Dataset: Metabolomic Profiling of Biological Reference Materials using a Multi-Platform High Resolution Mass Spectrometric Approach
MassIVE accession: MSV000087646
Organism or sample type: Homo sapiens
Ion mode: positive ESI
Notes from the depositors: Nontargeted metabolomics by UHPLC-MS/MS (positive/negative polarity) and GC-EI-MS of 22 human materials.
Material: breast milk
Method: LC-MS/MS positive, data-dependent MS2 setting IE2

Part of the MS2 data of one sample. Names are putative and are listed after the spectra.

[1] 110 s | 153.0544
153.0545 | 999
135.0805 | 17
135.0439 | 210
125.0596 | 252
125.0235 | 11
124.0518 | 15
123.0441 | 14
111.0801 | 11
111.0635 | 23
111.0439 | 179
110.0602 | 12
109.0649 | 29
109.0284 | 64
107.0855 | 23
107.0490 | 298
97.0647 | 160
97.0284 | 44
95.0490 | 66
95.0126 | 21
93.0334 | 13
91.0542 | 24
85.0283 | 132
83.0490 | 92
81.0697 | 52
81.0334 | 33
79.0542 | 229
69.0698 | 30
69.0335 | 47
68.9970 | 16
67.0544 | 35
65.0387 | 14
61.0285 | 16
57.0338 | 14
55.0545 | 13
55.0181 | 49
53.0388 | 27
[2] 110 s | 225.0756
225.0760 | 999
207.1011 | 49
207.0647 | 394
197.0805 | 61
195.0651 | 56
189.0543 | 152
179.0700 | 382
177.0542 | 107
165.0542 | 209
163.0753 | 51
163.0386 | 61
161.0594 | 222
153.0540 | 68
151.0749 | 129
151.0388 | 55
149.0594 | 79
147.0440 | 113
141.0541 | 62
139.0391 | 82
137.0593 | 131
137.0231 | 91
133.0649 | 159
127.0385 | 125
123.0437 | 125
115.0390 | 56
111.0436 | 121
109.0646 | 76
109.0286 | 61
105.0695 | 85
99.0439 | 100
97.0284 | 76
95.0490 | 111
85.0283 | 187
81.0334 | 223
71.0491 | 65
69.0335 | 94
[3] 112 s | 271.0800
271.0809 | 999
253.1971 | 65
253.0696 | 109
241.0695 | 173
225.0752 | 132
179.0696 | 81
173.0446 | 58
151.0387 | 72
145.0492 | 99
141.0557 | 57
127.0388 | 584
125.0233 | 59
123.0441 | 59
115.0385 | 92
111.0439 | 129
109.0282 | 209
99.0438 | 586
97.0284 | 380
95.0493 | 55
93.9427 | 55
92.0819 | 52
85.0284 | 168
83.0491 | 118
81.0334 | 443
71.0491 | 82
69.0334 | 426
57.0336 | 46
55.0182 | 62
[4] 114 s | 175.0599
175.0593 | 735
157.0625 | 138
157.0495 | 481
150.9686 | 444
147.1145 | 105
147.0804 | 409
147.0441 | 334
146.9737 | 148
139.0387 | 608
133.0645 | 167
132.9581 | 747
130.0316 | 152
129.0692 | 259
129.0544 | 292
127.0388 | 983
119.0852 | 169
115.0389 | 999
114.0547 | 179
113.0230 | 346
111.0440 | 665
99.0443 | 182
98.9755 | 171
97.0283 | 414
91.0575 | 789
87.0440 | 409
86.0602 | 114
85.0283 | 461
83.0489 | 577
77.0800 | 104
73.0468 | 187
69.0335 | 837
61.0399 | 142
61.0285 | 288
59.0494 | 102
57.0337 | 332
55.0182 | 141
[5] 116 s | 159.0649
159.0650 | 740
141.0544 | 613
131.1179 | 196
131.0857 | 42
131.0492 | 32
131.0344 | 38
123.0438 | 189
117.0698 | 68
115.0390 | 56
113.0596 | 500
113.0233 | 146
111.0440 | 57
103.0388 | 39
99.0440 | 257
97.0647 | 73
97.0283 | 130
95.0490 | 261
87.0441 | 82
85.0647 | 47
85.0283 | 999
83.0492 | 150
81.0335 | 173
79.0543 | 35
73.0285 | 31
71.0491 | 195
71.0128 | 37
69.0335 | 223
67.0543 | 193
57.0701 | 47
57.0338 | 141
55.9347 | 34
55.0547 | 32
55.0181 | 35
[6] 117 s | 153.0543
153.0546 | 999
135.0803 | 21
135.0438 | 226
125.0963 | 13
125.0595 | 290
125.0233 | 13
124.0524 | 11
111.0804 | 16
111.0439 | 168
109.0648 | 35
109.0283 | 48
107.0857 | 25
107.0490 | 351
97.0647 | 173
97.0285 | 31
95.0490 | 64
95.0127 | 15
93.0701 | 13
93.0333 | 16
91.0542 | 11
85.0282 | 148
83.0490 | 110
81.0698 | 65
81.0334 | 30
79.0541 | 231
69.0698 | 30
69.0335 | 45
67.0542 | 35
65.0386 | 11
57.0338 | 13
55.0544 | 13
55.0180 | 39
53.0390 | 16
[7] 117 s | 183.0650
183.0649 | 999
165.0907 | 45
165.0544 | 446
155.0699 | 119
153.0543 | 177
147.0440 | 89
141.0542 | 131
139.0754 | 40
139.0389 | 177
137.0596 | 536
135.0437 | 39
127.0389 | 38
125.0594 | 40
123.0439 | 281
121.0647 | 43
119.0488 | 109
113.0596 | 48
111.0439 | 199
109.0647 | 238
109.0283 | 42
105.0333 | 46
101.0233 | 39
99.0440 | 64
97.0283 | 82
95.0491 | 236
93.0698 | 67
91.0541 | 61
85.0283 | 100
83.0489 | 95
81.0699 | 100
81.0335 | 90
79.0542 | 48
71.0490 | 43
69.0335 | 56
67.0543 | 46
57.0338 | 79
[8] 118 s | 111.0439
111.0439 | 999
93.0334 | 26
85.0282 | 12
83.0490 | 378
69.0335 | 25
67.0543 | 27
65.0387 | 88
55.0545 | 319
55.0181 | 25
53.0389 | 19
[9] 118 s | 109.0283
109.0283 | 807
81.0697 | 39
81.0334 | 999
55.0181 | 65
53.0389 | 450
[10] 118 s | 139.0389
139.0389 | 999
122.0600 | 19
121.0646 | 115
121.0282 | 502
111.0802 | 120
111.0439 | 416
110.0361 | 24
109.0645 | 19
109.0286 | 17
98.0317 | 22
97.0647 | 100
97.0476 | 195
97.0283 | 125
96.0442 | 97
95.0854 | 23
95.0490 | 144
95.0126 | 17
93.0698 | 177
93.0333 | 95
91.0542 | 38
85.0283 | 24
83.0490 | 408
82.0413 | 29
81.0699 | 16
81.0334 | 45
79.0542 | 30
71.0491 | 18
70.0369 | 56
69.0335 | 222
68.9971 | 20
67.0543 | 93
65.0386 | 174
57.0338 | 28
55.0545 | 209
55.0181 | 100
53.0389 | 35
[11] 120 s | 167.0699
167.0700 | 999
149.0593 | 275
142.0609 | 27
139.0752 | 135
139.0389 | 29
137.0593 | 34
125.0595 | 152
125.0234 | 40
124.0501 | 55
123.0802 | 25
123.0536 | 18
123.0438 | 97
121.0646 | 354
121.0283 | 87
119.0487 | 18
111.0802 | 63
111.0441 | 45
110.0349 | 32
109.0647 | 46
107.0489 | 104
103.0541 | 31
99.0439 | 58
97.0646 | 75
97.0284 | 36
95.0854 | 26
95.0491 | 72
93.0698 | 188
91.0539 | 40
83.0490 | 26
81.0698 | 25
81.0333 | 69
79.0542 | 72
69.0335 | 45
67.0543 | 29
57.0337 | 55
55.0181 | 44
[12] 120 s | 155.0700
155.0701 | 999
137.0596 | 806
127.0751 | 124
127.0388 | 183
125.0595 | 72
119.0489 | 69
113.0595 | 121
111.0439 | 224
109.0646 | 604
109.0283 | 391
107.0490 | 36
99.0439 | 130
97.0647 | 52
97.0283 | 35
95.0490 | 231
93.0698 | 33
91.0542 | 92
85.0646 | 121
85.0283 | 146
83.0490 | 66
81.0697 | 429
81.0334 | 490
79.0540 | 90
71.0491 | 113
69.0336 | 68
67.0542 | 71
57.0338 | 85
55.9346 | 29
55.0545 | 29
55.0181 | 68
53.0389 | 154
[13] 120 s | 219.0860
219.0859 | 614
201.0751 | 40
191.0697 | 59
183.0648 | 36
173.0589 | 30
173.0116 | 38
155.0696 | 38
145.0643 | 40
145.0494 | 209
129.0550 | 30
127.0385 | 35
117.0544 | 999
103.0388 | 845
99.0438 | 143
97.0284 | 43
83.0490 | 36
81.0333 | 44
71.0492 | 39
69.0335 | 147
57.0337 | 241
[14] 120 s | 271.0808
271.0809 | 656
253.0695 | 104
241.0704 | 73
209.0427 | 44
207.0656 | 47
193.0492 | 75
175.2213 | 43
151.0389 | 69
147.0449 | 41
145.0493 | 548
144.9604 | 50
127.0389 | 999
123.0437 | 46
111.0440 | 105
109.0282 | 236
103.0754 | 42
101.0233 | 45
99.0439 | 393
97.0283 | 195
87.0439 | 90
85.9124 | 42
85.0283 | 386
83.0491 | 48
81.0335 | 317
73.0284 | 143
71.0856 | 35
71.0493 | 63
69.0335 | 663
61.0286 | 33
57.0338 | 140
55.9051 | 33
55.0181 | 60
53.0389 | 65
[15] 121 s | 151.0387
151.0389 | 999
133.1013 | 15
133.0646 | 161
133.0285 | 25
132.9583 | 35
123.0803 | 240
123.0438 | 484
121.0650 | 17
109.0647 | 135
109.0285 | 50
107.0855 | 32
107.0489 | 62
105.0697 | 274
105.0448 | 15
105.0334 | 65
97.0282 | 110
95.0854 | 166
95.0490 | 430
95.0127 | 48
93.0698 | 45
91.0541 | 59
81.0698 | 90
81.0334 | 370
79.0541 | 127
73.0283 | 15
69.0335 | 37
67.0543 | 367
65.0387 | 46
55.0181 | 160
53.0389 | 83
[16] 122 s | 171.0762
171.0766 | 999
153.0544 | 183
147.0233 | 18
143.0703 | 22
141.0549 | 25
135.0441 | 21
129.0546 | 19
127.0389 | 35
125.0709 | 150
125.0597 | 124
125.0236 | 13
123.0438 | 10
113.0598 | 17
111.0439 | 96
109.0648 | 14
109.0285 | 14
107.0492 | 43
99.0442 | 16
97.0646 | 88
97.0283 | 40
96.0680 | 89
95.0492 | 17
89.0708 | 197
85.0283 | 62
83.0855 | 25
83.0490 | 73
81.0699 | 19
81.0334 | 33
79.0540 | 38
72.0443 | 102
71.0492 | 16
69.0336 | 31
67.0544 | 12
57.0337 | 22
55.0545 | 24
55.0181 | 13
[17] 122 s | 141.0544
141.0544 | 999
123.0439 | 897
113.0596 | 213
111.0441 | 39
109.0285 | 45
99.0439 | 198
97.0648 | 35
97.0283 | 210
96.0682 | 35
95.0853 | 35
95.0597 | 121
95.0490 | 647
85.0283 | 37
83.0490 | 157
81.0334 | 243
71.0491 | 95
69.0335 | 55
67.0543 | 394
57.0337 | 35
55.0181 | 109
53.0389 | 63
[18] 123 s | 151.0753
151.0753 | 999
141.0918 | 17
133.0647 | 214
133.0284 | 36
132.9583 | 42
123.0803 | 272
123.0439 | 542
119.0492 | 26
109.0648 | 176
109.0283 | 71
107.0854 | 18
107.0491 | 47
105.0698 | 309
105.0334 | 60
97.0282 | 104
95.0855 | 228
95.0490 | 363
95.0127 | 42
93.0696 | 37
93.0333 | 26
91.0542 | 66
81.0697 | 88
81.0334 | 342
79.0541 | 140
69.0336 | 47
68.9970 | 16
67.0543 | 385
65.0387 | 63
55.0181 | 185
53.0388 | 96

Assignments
1 (153.0544): Composition C8H9O3+; not identified further.
Peaks: 53.0388: C4H5+; 55.0181: C3H3O+; 55.0545: C4H7+; 57.0338: C3H5O+; 61.0285: C2H5O2+; 65.0387: C5H5+; 67.0544: C5H7+; 68.9970: C3HO2+; 69.0335: C4H5O+; 69.0698: C5H9+; 79.0542: C6H7+; 81.0334: C5H5O+; 81.0697: C6H9+; 83.0490: C5H7O+; 85.0283: C4H5O2+; 91.0542: C7H7+; 93.0334: C6H5O+; 95.0126: C5H3O2+; 95.0490: C6H7O+; 97.0284: C5H5O2+; 97.0647: C6H9O+; 107.0490: C7H7O+; 109.0284: C6H5O2+; 109.0649: C7H9O+; 111.0439: C6H7O2+; 123.0441: C7H7O2+; 125.0596: C7H9O2+; 135.0439: C8H7O2+; 153.0545: C8H9O3+ precursor
2 (225.0756): Composition C11H13O5+; not identified further. (p = 0.99).
Peaks: 69.0335: C4H5O+; 71.0491: C4H7O+; 81.0334: C5H5O+; 85.0283: C4H5O2+; 95.0490: C6H7O+; 97.0284: C5H5O2+; 99.0439: C5H7O2+; 105.0695: C8H9+; 109.0286: C6H5O2+; 109.0646: C7H9O+; 111.0436: C6H7O2+; 115.0390: C5H7O3+; 123.0437: C7H7O2+; 127.0385: C6H7O3+; 133.0649: C9H9O+; 137.0231: C7H5O3+; 137.0593: C8H9O2+; 139.0391: C7H7O3+; 141.0541: C7H9O3+; 147.0440: C9H7O2+; 149.0594: C9H9O2+; 151.0388: C8H7O3+; 151.0749: C9H11O2+; 153.0540: C8H9O3+; 161.0594: C10H9O2+; 163.0386: C9H7O3+; 163.0753: C10H11O2+; 165.0542: C9H9O3+; 177.0542: C10H9O3+; 179.0700: C10H11O3+; 189.0543: C11H9O3+; 195.0651: C10H11O4+; 197.0805: C10H13O4+; 207.0647: C11H11O4+; 225.0760: C11H13O5+ precursor
3 (271.0800): Composition C12H15O7+; not identified further.
Peaks: 55.0182: C3H3O+; 57.0336: C3H5O+; 69.0334: C4H5O+; 71.0491: C4H7O+; 81.0334: C5H5O+; 83.0491: C5H7O+; 85.0284: C4H5O2+; 95.0493: C6H7O+; 97.0284: C5H5O2+; 99.0438: C5H7O2+; 109.0282: C6H5O2+; 111.0439: C6H7O2+; 115.0385: C5H7O3+; 123.0441: C7H7O2+; 125.0233: C6H5O3+; 127.0388: C6H7O3+; 145.0492: C6H9O4+; 151.0387: C8H7O3+; 173.0446: C7H9O5+; 179.0696: C10H11O3+; 225.0752: C11H13O5+; 241.0695: C11H13O6+; 253.0696: C12H13O6+; 271.0809: C12H15O7+ precursor
4 (175.0599): Composition C7H11O5+; not identified further.
Peaks: 55.0182: C3H3O+; 57.0337: C3H5O+; 59.0494: C3H7O+; 61.0285: C2H5O2+; 69.0335: C4H5O+; 83.0489: C5H7O+; 85.0283: C4H5O2+; 87.0440: C4H7O2+; 97.0283: C5H5O2+; 99.0443: C5H7O2+; 111.0440: C6H7O2+; 113.0230: C5H5O3+; 115.0389: C5H7O3+; 127.0388: C6H7O3+; 129.0544: C6H9O3+; 139.0387: C7H7O3+; 157.0495: C7H9O4+; 175.0593: C7H11O5+ precursor
5 (159.0649): Composition C7H11O4+; not identified further.
Peaks: 57.0338: C3H5O+; 57.0701: C4H9+; 67.0543: C5H7+; 69.0335: C4H5O+; 71.0491: C4H7O+; 81.0335: C5H5O+; 83.0492: C5H7O+; 85.0283: C4H5O2+; 85.0647: C5H9O+; 87.0441: C4H7O2+; 95.0490: C6H7O+; 97.0283: C5H5O2+; 97.0647: C6H9O+; 99.0440: C5H7O2+; 111.0440: C6H7O2+; 113.0233: C5H5O3+; 113.0596: C6H9O2+; 115.0390: C5H7O3+; 123.0438: C7H7O2+; 141.0544: C7H9O3+; 159.0650: C7H11O4+ precursor
6 (153.0543): Composition C8H9O3+; not identified further.
Peaks: 53.0390: C4H5+; 55.0180: C3H3O+; 67.0542: C5H7+; 69.0335: C4H5O+; 69.0698: C5H9+; 79.0541: C6H7+; 81.0334: C5H5O+; 81.0698: C6H9+; 83.0490: C5H7O+; 85.0282: C4H5O2+; 93.0333: C6H5O+; 95.0127: C5H3O2+; 95.0490: C6H7O+; 97.0285: C5H5O2+; 97.0647: C6H9O+; 107.0490: C7H7O+; 109.0283: C6H5O2+; 109.0648: C7H9O+; 111.0439: C6H7O2+; 125.0595: C7H9O2+; 135.0438: C8H7O2+; 153.0546: C8H9O3+ precursor
7 (183.0650): Composition C9H11O4+; not identified further.
Peaks: 57.0338: C3H5O+; 67.0543: C5H7+; 69.0335: C4H5O+; 71.0490: C4H7O+; 79.0542: C6H7+; 81.0335: C5H5O+; 81.0699: C6H9+; 83.0489: C5H7O+; 85.0283: C4H5O2+; 91.0541: C7H7+; 93.0698: C7H9+; 95.0491: C6H7O+; 97.0283: C5H5O2+; 99.0440: C5H7O2+; 101.0233: C4H5O3+; 105.0333: C7H5O+; 109.0283: C6H5O2+; 109.0647: C7H9O+; 111.0439: C6H7O2+; 113.0596: C6H9O2+; 119.0488: C8H7O+; 121.0647: C8H9O+; 123.0439: C7H7O2+; 125.0594: C7H9O2+; 127.0389: C6H7O3+; 135.0437: C8H7O2+; 137.0596: C8H9O2+; 139.0389: C7H7O3+; 139.0754: C8H11O2+; 141.0542: C7H9O3+; 147.0440: C9H7O2+; 153.0543: C8H9O3+; 155.0699: C8H11O3+; 165.0544: C9H9O3+; 183.0649: C9H11O4+ precursor
8 (111.0439): Composition C6H7O2+; not identified further.
Peaks: 53.0389: C4H5+; 55.0181: C3H3O+; 55.0545: C4H7+; 65.0387: C5H5+; 67.0543: C5H7+; 69.0335: C4H5O+; 83.0490: C5H7O+; 93.0334: C6H5O+; 111.0439: C6H7O2+ precursor
9 (109.0283): Composition C6H5O2+; not identified further. (p = 1.00).
Peaks: 53.0389: C4H5+; 55.0181: C3H3O+; 81.0334: C5H5O+; 109.0283: C6H5O2+ precursor
Ranked candidates: 0.27 1,4-benzoquinone, O=C1C=CC(=O)C=C1 as [M+H]+; 0.10 5-Hydroxymethyl-2-furancarboxaldehyde, O=Cc1ccc(CO)o1 as [M+H-H2O]+; 0.06 1,2-Benzoquinone, O=C1C=CC=CC1=O as [M+H]+; 0.57 other
10 (139.0389): Composition C7H7O3+; not identified further. (p = 1.00).
Peaks: 53.0389: C4H5+; 55.0181: C3H3O+; 55.0545: C4H7+; 57.0338: C3H5O+; 65.0386: C5H5+; 67.0543: C5H7+; 68.9971: C3HO2+; 69.0335: C4H5O+; 81.0334: C5H5O+; 83.0490: C5H7O+; 85.0283: C4H5O2+; 93.0333: C6H5O+; 95.0490: C6H7O+; 97.0283: C5H5O2+; 111.0439: C6H7O2+; 121.0282: C7H5O2+; 139.0389: C7H7O3+ precursor
11 (167.0699): Composition C9H11O3+; not identified further. (p = 1.00).
Peaks: 55.0181: C3H3O+; 57.0337: C3H5O+; 67.0543: C5H7+; 69.0335: C4H5O+; 79.0542: C6H7+; 81.0333: C5H5O+; 81.0698: C6H9+; 83.0490: C5H7O+; 91.0539: C7H7+; 93.0698: C7H9+; 95.0491: C6H7O+; 95.0854: C7H11+; 97.0284: C5H5O2+; 97.0646: C6H9O+; 99.0439: C5H7O2+; 103.0541: C8H7+; 107.0489: C7H7O+; 109.0647: C7H9O+; 111.0441: C6H7O2+; 111.0802: C7H11O+; 119.0487: C8H7O+; 121.0283: C7H5O2+; 121.0646: C8H9O+; 123.0438: C7H7O2+; 123.0802: C8H11O+; 125.0234: C6H5O3+; 125.0595: C7H9O2+; 137.0593: C8H9O2+; 139.0389: C7H7O3+; 139.0752: C8H11O2+; 149.0593: C9H9O2+; 167.0700: C9H11O3+ precursor
12 (155.0700): Composition C8H11O3+; not identified further.
Peaks: 53.0389: C4H5+; 55.0181: C3H3O+; 57.0338: C3H5O+; 67.0542: C5H7+; 69.0336: C4H5O+; 71.0491: C4H7O+; 79.0540: C6H7+; 81.0334: C5H5O+; 81.0697: C6H9+; 83.0490: C5H7O+; 85.0283: C4H5O2+; 85.0646: C5H9O+; 91.0542: C7H7+; 93.0698: C7H9+; 95.0490: C6H7O+; 97.0283: C5H5O2+; 97.0647: C6H9O+; 99.0439: C5H7O2+; 107.0490: C7H7O+; 109.0283: C6H5O2+; 109.0646: C7H9O+; 111.0439: C6H7O2+; 113.0595: C6H9O2+; 119.0489: C8H7O+; 125.0595: C7H9O2+; 127.0388: C6H7O3+; 127.0751: C7H11O2+; 137.0596: C8H9O2+; 155.0701: C8H11O3+ precursor
13 (219.0860): C9H15O6+; most likely C9H14O6 as [M+H]+. No structure assigned.
Peaks: 57.0337: C3H5O+; 69.0335: C4H5O+; 81.0333: C5H5O+; 97.0284: C5H5O2+; 99.0438: C5H7O2+; 103.0388: C4H7O3+; 117.0544: C5H9O3+; 145.0494: C6H9O4+; 201.0751: C9H13O5+; 219.0859: C9H15O6+ precursor
14 (271.0808): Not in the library, but it fragments like 4,6-O-Benzylidene-D-glucopyranose (OC1OC2COC(c3ccccc3)OC2C(O)C1O) offset by +1.9793 = +O -CH2. That gives C12H14O7 ([M+H]+). The link is tentative.
Peaks: 57.0338: C3H5O+; 69.0335: C4H5O+; 81.0335: C5H5O+; 85.0283: C4H5O2+; 97.0283: C5H5O2+; 99.0439: C5H7O2+; 101.0233: C4H5O3+; 109.0282: C6H5O2+; 127.0389: C6H7O3+; 145.0493: C6H9O4+; 253.0695: C12H13O6+; 271.0809: C12H15O7+ precursor
15 (151.0387): Composition C8H7O3+; not identified further. (p = 0.99).
Peaks: 53.0389: C4H5+; 55.0181: C3H3O+; 65.0387: C5H5+; 67.0543: C5H7+; 69.0335: C4H5O+; 79.0541: C6H7+; 81.0334: C5H5O+; 95.0127: C5H3O2+; 95.0490: C6H7O+; 97.0282: C5H5O2+; 105.0334: C7H5O+; 107.0489: C7H7O+; 109.0285: C6H5O2+; 123.0438: C7H7O2+; 133.0285: C8H5O2+; 151.0389: C8H7O3+ precursor
16 (171.0762): C7H11N2O3+; most likely C7H10N2O3 as [M+H]+. No structure assigned. (p = 0.98).
Peaks: 55.0181: C3H3O+; 55.0545: C4H7+; 57.0337: C3H5O+; 67.0544: C5H7+; 69.0336: C4H5O+; 71.0492: C4H7O+; 72.0443: C3H6NO+; 79.0540: C6H7+; 81.0334: C5H5O+; 81.0699: C6H9+; 83.0490: C5H7O+; 83.0855: C6H11+; 85.0283: C4H5O2+; 89.0708: C3H9N2O+; 95.0492: C6H7O+; 97.0283: C5H5O2+; 97.0646: C6H9O+; 99.0442: C5H7O2+; 109.0285: C6H5O2+; 111.0439: C6H7O2+; 113.0598: C6H9O2+; 125.0236: C6H5O3+; 125.0709: C6H9N2O+; 127.0389: C6H7O3+; 129.0546: C6H9O3+; 171.0766: C7H11N2O3+ precursor
Ranked candidates for C7H10N2O3 [M+H]+: 0.49 1-methyl-5-imidazolelactic acid, Cn1cncc1CC(O)C(=O)O; 0.51 other
17 (141.0544): Composition C7H9O3+; not identified further.
Peaks: 53.0389: C4H5+; 55.0181: C3H3O+; 67.0543: C5H7+; 69.0335: C4H5O+; 71.0491: C4H7O+; 81.0334: C5H5O+; 83.0490: C5H7O+; 85.0283: C4H5O2+; 95.0490: C6H7O+; 97.0283: C5H5O2+; 99.0439: C5H7O2+; 109.0285: C6H5O2+; 111.0441: C6H7O2+; 113.0596: C6H9O2+; 123.0439: C7H7O2+; 141.0544: C7H9O3+ precursor
18 (151.0753): Composition C9H11O2+; not identified further. (p = 1.00).
Peaks: 53.0388: C4H5+; 55.0181: C3H3O+; 65.0387: C5H5+; 67.0543: C5H7+; 69.0336: C4H5O+; 79.0541: C6H7+; 81.0334: C5H5O+; 81.0697: C6H9+; 91.0542: C7H7+; 93.0333: C6H5O+; 93.0696: C7H9+; 95.0127: C5H3O2+; 95.0490: C6H7O+; 95.0855: C7H11+; 97.0282: C5H5O2+; 105.0334: C7H5O+; 105.0698: C8H9+; 107.0491: C7H7O+; 109.0283: C6H5O2+; 109.0648: C7H9O+; 119.0492: C8H7O+; 123.0439: C7H7O2+; 123.0803: C8H11O+; 133.0647: C9H9O+; 151.0753: C9H11O2+ precursor
